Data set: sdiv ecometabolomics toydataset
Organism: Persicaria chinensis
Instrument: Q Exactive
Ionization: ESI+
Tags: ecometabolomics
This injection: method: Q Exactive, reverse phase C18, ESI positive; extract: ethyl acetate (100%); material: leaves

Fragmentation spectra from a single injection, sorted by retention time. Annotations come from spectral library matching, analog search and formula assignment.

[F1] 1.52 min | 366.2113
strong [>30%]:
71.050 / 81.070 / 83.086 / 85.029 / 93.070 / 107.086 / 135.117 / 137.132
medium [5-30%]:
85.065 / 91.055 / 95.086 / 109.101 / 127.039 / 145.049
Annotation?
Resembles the [M+NH4]+ spectrum of 2-[(2E)-4-hydroxy-3,7-dimethylocta-2,6-dienoxy]-6-(hydroxymethyl)oxane-3,4,5-triol (CC(C)=CCC(O)C(C)=CCOC1OC(CO)C(O)C(O)C1O, m/z 350.2173); the precursor differs by +O. That gives C16H28O8 ([M+NH4]+). The scaffold is a hypothesis.

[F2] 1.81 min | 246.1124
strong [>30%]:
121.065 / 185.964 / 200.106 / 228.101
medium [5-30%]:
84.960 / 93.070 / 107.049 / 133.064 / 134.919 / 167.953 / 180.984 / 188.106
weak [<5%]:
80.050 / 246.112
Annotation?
Ion formula C14H16NO3+; adduct and structure open. (p = 1.00)

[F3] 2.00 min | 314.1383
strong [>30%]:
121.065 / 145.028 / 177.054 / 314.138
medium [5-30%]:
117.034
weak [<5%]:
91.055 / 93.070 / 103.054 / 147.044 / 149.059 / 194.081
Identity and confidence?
Level 2: feruloyltyramine | C18H19NO4 | [M+H]+ | COc1cc(C=CC(=O)NCCc2ccc(O)cc2)ccc1O Stereochemistry is not determined.

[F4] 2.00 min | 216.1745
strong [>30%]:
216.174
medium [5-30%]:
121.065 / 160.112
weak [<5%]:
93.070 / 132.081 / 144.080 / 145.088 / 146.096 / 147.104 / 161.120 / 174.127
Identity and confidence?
Ion formula C15H22N+; adduct and structure open. (p = 0.96).
Structure candidates, most likely first: 2-azatricyclo[9.5.0.03,9]hexadeca-1,3(9),10-triene, c1c2c(nc3c1CCCCC3)CCCCC2 as [M+H]+ 9% | Rotundine B, Cc1nccc2c1CC(CCC(C)O)C2(C)C as [M+H-H2O]+ 3% | other 88%

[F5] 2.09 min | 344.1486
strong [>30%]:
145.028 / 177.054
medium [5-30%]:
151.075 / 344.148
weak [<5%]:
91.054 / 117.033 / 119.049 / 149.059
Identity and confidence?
n-feruloyl-3-methoxytyramine, C19H21NO5, [M+H]+, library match (level 2). SMILES COc1cc(C=CC(O)=NCCc2ccc(O)c(OC)c2)ccc1O
